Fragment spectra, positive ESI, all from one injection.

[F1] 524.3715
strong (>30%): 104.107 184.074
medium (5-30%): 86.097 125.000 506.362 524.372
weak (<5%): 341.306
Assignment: Level 3: LPC 18:0 | C26H54NO7P | [M+H]+. The spectrum gives chain length, not branching or attachment site. Eluted at 10.9 min.
Peaks:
86.097 = C5H12N+
104.107 = C5H14NO+
125.000 = C2H6O4P+
184.074 = C5H15NO4P+
506.362 = C26H53NO6P+
524.372 = C26H55NO7P+ precursor

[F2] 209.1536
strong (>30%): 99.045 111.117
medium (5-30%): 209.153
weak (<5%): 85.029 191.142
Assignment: Composition C13H21O2+; not identified further. Eluted at 9.8 min.
Peaks:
99.045 = C5H7O2+
111.117 = C8H15+
209.153 = C13H21O2+ precursor

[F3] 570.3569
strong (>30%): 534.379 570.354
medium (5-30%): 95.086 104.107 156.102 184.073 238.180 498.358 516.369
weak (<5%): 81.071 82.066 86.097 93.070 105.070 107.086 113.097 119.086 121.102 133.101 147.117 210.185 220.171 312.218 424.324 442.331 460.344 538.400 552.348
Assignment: Lipid: LPC 22:5 (C30H52NO7P, [M+H]+). Eluted at 10.3 min.
Peaks:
81.071 = C6H9+
82.066 = C5H8N+
86.097 = C5H12N+
93.070 = C7H9+
95.086 = C7H11+
104.107 = C5H14NO+
105.070 = C8H9+
107.086 = C8H11+
113.097 = C7H13O+
119.086 = C9H11+
121.102 = C9H13+
147.117 = C11H15+
156.102 = C8H14NO2+
184.073 = C5H15NO4P+
210.185 = C13H24NO+
220.171 = C14H22NO+
238.180 = C14H24NO2+
312.218 = C17H30NO4+
424.324 = C28H42NO2+
460.344 = C28H46NO4+
552.348 = C30H51NO6P+
570.354 = C30H53NO7P+ precursor

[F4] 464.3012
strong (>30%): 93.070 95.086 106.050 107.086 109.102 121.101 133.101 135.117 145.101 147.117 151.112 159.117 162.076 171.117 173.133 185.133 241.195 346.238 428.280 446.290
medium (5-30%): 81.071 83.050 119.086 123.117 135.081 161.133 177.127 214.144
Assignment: Composition C26H42NO6+; not identified further. Eluted at 9.5 min.
Peaks:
81.071 = C6H9+
83.050 = C5H7O+
93.070 = C7H9+
95.086 = C7H11+
106.050 = C3H8NO3+
107.086 = C8H11+
109.102 = C8H13+
119.086 = C9H11+
121.101 = C9H13+
123.117 = C9H15+
135.081 = C9H11O+
135.117 = C10H15+
147.117 = C11H15+
151.112 = C10H15O+
159.117 = C12H15+
161.133 = C12H17+
162.076 = C6H12NO4+
171.117 = C13H15+
173.133 = C13H17+
177.127 = C12H17O+
185.133 = C14H17+
214.144 = C11H20NO3+
241.195 = C18H25+
428.280 = C26H38NO4+

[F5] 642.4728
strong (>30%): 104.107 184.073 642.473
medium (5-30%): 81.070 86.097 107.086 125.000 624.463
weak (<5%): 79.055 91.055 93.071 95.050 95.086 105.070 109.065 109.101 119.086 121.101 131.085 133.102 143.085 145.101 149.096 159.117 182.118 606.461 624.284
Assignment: The ion is best explained as C39H64NO6+. Eluted at 10.1 min.
Peaks:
81.070 = C6H9+
86.097 = C5H12N+
104.107 = C5H14NO+
107.086 = C8H11+
184.073 = C9H12O4+•
624.463 = C39H62NO5+
642.473 = C39H64NO6+ precursor

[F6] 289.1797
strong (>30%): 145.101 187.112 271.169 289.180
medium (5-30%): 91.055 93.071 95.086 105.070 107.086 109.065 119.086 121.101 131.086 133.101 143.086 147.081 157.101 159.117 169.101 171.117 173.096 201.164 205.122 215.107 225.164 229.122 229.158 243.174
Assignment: Composition C18H25O3+; not identified further. Eluted at 9.8 min.
Peaks:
91.055 = C7H7+
93.071 = C7H9+
95.086 = C7H11+
105.070 = C8H9+
107.086 = C8H11+
109.065 = C7H9O+
119.086 = C9H11+
121.101 = C9H13+
131.086 = C10H11+
143.086 = C11H11+
147.081 = C10H11O+
157.101 = C12H13+
159.117 = C12H15+
169.101 = C13H13+
171.117 = C13H15+
173.096 = C12H13O+
187.112 = C13H15O+
201.164 = C15H21+
205.122 = C13H17O2+
215.107 = C14H15O2+
225.164 = C17H21+
229.122 = C15H17O2+
243.174 = C17H23O+
271.169 = C18H23O2+
289.180 = C18H25O3+ precursor

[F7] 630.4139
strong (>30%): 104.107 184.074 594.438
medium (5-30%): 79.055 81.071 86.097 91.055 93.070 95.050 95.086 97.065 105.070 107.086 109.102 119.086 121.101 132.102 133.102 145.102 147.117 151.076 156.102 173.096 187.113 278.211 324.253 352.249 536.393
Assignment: Level 4: C33H61NO8P+. Eluted at 9.5 min.
Peaks:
79.055 = C6H7+
81.071 = C6H9+
86.097 = C5H12N+
91.055 = C7H7+
93.070 = C7H9+
95.050 = C6H7O+
95.086 = C7H11+
97.065 = C6H9O+
104.107 = C5H14NO+
105.070 = C8H9+
107.086 = C8H11+
109.102 = C8H13+
119.086 = C9H11+
121.101 = C9H13+
132.102 = C6H14NO2+
147.117 = C11H15+
151.076 = C9H11O2+
156.102 = C8H14NO2+
173.096 = C12H13O+
184.074 = C5H15NO4P+
187.113 = C13H15O+
352.249 = C20H34NO4+

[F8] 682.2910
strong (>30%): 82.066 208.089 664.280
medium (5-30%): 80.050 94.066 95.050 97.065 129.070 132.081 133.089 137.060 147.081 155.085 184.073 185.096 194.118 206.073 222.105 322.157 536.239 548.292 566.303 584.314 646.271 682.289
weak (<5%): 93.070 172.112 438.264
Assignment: Ion C33H50NO10P2+; neutral C33H49NO10P2, RDBE 11; structure open. Eluted at 9.6 min.
Peaks:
80.050 = C5H6N+
82.066 = C5H8N+
93.070 = C7H9+
94.066 = C6H8N+
95.050 = C6H7O+
97.065 = C6H9O+
129.070 = C10H9+
132.081 = C9H10N+
137.060 = C8H9O2+
147.081 = C10H11O+
155.085 = C12H11+
172.112 = C12H14N+
184.073 = C5H15NO4P+
185.096 = C13H13O+
194.118 = C11H16NO2+
438.264 = C27H36NO4+
584.314 = C33H47NO6P+
646.271 = C33H46NO8P2+
664.280 = C33H48NO9P2+
682.289 = C33H50NO10P2+ precursor

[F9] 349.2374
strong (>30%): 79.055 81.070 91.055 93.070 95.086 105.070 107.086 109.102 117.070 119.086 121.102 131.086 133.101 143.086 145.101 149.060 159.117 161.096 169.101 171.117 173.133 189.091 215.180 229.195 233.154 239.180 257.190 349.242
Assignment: Composition C21H33O4+; not identified further. Eluted at 10.4 min.
Peaks:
79.055 = C6H7+
81.070 = C6H9+
91.055 = C7H7+
93.070 = C7H9+
95.086 = C7H11+
105.070 = C8H9+
107.086 = C8H11+
109.102 = C8H13+
117.070 = C9H9+
119.086 = C9H11+
121.102 = C9H13+
131.086 = C10H11+
143.086 = C11H11+
149.060 = C9H9O2+
159.117 = C12H15+
161.096 = C11H13O+
169.101 = C13H13+
171.117 = C13H15+
173.133 = C13H17+
189.091 = C12H13O2+
215.180 = C16H23+
229.195 = C17H25+
233.154 = C15H21O2+
239.180 = C18H23+
257.190 = C18H25O+
349.242 = C21H33O4+ precursor

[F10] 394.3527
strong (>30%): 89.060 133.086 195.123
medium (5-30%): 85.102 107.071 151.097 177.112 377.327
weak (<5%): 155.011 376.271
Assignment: Ion C21H48NO5+, likely [M+NH4]+ of C21H44O5; structure open. Class: Organooxygen compounds. Eluted at 11.0 min.
Peaks:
85.102 = C6H13+
107.071 = C4H11O3+
151.097 = C6H15O4+
195.123 = C8H19O5+
377.327 = C21H45O5+
Possible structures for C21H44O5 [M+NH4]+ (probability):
2-[2-[2-(2-tridecoxyethoxy)ethoxy]ethoxy]ethanol, CCCCCCCCCCCCCOCCOCCOCCOCCO, p=0.13
2-[2-[2-(2-tridecan-7-yloxyethoxy)ethoxy]ethoxy]ethanol, CCCCCCC(CCCCCC)OCCOCCOCCOCCO, p=0.06
CCCCCCCCCCCC(C)OCCOCCOCCOCCO (in silico), p=0.04
none of these, p=0.77

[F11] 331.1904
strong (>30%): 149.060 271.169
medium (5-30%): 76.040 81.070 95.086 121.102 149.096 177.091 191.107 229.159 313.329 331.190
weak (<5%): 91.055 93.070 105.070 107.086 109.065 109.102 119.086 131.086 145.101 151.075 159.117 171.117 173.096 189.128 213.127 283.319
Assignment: Composition C20H27O4+; not identified further. Eluted at 10.4 min.
Peaks:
81.070 = C6H9+
93.070 = C7H9+
95.086 = C7H11+
121.102 = C9H13+
149.060 = C9H9O2+
149.096 = C10H13O+
173.096 = C12H13O+
177.091 = C11H13O2+
191.107 = C12H15O2+
229.159 = C16H21O+
271.169 = C18H23O2+
331.190 = C20H27O4+ precursor

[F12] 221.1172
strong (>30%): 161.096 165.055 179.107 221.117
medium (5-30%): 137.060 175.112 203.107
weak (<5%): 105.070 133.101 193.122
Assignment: Composition C13H17O3+; not identified further. Eluted at 10.3 min.
Peaks:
137.060 = C8H9O2+
161.096 = C11H13O+
165.055 = C9H9O3+
175.112 = C12H15O+
179.107 = C11H15O2+
193.122 = C12H17O2+
203.107 = C13H15O2+
221.117 = C13H17O3+ precursor

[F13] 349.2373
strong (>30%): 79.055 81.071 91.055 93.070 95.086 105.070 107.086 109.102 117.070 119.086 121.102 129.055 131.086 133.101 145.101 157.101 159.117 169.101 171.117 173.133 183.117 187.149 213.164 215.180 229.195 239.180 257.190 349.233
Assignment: Composition C21H33O4+; not identified further. Eluted at 9.7 min.
Peaks:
79.055 = C6H7+
81.071 = C6H9+
91.055 = C7H7+
93.070 = C7H9+
95.086 = C7H11+
105.070 = C8H9+
107.086 = C8H11+
109.102 = C8H13+
117.070 = C9H9+
119.086 = C9H11+
121.102 = C9H13+
129.055 = C6H9O3+
131.086 = C10H11+
157.101 = C12H13+
159.117 = C12H15+
169.101 = C13H13+
171.117 = C13H15+
173.133 = C13H17+
183.117 = C14H15+
187.149 = C14H19+
213.164 = C16H21+
215.180 = C16H23+
229.195 = C17H25+
239.180 = C18H23+
257.190 = C18H25O+

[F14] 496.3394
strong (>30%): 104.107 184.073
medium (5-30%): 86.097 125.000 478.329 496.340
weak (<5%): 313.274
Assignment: Level 3: LPC 16:0 | C24H50NO7P | [M+H]+. The spectrum gives chain length, not branching or attachment site. Eluted at 10.2 min.
Peaks:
86.097 = C5H12N+
104.107 = C5H14NO+
125.000 = C2H6O4P+
184.073 = C5H15NO4P+
478.329 = C24H49NO6P+
496.340 = C24H51NO7P+ precursor

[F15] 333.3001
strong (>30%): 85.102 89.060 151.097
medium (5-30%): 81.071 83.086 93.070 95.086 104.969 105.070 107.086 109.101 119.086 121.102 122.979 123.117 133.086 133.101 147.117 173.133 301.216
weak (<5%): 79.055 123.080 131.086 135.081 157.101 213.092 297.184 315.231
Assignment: Ion C19H41O4+, likely [M+H]+ of C19H40O4; structure open. Class: Organooxygen compounds. Eluted at 10.9 min.
Peaks:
79.055 = C6H7+
81.071 = C6H9+
83.086 = C6H11+
85.102 = C6H13+
93.070 = C7H9+
95.086 = C7H11+
105.070 = C8H9+
107.086 = C8H11+
109.101 = C8H13+
119.086 = C9H11+
121.102 = C9H13+
123.080 = C8H11O+
123.117 = C9H15+
147.117 = C11H15+
151.097 = C6H15O4+
Possible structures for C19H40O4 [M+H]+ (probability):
2-[2-(2-tridecoxyethoxy)ethoxy]ethanol, CCCCCCCCCCCCCOCCOCCOCCO, p=0.51
none of these, p=0.49

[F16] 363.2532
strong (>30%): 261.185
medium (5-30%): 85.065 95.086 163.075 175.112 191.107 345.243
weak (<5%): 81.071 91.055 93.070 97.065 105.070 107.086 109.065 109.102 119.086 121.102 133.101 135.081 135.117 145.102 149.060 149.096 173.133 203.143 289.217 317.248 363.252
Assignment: Composition C22H35O4+; not identified further. Eluted at 10.9 min.
Peaks:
81.071 = C6H9+
85.065 = C5H9O+
93.070 = C7H9+
95.086 = C7H11+
107.086 = C8H11+
109.065 = C7H9O+
135.117 = C10H15+
149.096 = C10H13O+
163.075 = C10H11O2+
175.112 = C12H15O+
191.107 = C12H15O2+
261.185 = C17H25O2+
345.243 = C22H33O3+
363.252 = C22H35O4+ precursor

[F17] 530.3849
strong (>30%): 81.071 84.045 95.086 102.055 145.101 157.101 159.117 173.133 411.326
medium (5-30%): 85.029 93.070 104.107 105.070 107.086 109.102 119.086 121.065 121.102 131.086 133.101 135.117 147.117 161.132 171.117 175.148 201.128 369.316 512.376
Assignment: Composition C32H52NO5+; not identified further. Eluted at 10.9 min.
Peaks:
81.071 = C6H9+
84.045 = C4H6NO+
85.029 = C4H5O2+
93.070 = C7H9+
95.086 = C7H11+
102.055 = C4H8NO2+
104.107 = C5H14NO+
105.070 = C8H9+
107.086 = C8H11+
109.102 = C8H13+
119.086 = C9H11+
121.065 = C8H9O+
121.102 = C9H13+
131.086 = C10H11+
135.117 = C10H15+
147.117 = C11H15+
157.101 = C12H13+
159.117 = C12H15+
161.132 = C12H17+
171.117 = C13H15+
173.133 = C13H17+
175.148 = C13H19+
201.128 = C14H17O+
369.316 = C26H41O+
411.326 = C28H43O2+
512.376 = C32H50NO4+

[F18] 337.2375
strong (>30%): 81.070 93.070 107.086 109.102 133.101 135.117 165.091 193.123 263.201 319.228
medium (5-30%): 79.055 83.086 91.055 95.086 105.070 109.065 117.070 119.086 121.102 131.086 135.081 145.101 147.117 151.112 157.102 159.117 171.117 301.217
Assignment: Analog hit: FA 18:2;O3 | [M+H-2H2O]+ | delta +44.0262 | +C2H4O. Ion formula C20H33O4+. The formula is firmer than the structure. Eluted at 10.7 min.
Peaks:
79.055 = C6H7+
81.070 = C6H9+
83.086 = C6H11+
91.055 = C7H7+
93.070 = C7H9+
95.086 = C7H11+
105.070 = C8H9+
107.086 = C8H11+
109.065 = C7H9O+
109.102 = C8H13+
117.070 = C9H9+
119.086 = C9H11+
121.102 = C9H13+
131.086 = C10H11+
135.081 = C9H11O+
135.117 = C10H15+
147.117 = C11H15+
151.112 = C10H15O+
159.117 = C12H15+
165.091 = C10H13O2+
171.117 = C13H15+
193.123 = C12H17O2+
301.217 = C20H29O2+
319.228 = C20H31O3+

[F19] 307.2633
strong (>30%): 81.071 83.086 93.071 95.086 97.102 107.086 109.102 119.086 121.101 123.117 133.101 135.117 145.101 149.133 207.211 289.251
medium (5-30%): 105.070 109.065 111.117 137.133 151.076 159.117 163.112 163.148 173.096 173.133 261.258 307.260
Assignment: Ion C20H35O2+, likely [M+H]+ of C20H34O2; structure open. Eluted at 11.0 min.
Peaks:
81.071 = C6H9+
83.086 = C6H11+
93.071 = C7H9+
95.086 = C7H11+
97.102 = C7H13+
105.070 = C8H9+
107.086 = C8H11+
109.065 = C7H9O+
109.102 = C8H13+
111.117 = C8H15+
119.086 = C9H11+
121.101 = C9H13+
123.117 = C9H15+
135.117 = C10H15+
137.133 = C10H17+
149.133 = C11H17+
151.076 = C9H11O2+
159.117 = C12H15+
163.112 = C11H15O+
163.148 = C12H19+
207.211 = C15H27+
261.258 = C19H33+

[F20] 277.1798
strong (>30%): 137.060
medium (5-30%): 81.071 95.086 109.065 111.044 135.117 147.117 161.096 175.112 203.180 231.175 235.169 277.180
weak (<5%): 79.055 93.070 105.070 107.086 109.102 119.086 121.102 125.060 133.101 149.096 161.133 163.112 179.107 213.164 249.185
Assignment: Composition C17H25O3+; not identified further. Eluted at 10.7 min.
Peaks:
81.071 = C6H9+
95.086 = C7H11+
107.086 = C8H11+
109.065 = C7H9O+
111.044 = C6H7O2+
121.102 = C9H13+
135.117 = C10H15+
137.060 = C8H9O2+
147.117 = C11H15+
149.096 = C10H13O+
161.096 = C11H13O+
175.112 = C12H15O+
203.180 = C15H23+
231.175 = C16H23O+
235.169 = C15H23O2+
249.185 = C16H25O2+
277.180 = C17H25O3+ precursor

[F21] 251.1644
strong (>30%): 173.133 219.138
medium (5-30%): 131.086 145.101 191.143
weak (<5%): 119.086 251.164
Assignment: Ion C15H23O3+, likely [M+H]+ of C15H22O3; structure open. Eluted at 9.6 min.
Peaks:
131.086 = C10H11+
173.133 = C13H17+
191.143 = C13H19O+
219.138 = C14H19O2+
251.164 = C15H23O3+ precursor
Possible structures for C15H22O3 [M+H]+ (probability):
C=C1C2CCC(C)(C)C1CCC(=O)C2C(=O)OC, p=0.06
3-(2-adamantyl)-2-(methoxymethyl)prop-2-enoic acid, COCC(=CC1C2CC3CC(C2)CC1C3)C(=O)O, p=0.04
none of these, p=0.90

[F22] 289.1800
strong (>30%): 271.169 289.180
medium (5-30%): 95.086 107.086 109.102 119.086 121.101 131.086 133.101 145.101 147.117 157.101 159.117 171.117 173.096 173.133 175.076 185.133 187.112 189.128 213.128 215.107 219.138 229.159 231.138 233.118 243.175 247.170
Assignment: Composition C18H25O3+; not identified further. Eluted at 9.6 min.
Peaks:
95.086 = C7H11+
107.086 = C8H11+
109.102 = C8H13+
119.086 = C9H11+
121.101 = C9H13+
131.086 = C10H11+
147.117 = C11H15+
157.101 = C12H13+
159.117 = C12H15+
171.117 = C13H15+
173.096 = C12H13O+
173.133 = C13H17+
175.076 = C11H11O2+
185.133 = C14H17+
187.112 = C13H15O+
189.128 = C13H17O+
213.128 = C15H17O+
215.107 = C14H15O2+
219.138 = C14H19O2+
229.159 = C16H21O+
231.138 = C15H19O2+
233.118 = C14H17O3+
243.175 = C17H23O+
247.170 = C16H23O2+
271.169 = C18H23O2+
289.180 = C18H25O3+ precursor
Possible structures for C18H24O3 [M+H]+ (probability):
CC(=O)C=CC=C(C)C=CC1=C(C)C(=O)C(O)CC1(C)C, p=0.11
none of these, p=0.89

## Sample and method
Source given for the study: environmental samples
Instrument: Q Exactive
Preparation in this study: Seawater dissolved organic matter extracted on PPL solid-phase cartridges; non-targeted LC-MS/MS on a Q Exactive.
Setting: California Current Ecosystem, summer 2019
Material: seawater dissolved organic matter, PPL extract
Extract: PPL solid-phase extraction
Project: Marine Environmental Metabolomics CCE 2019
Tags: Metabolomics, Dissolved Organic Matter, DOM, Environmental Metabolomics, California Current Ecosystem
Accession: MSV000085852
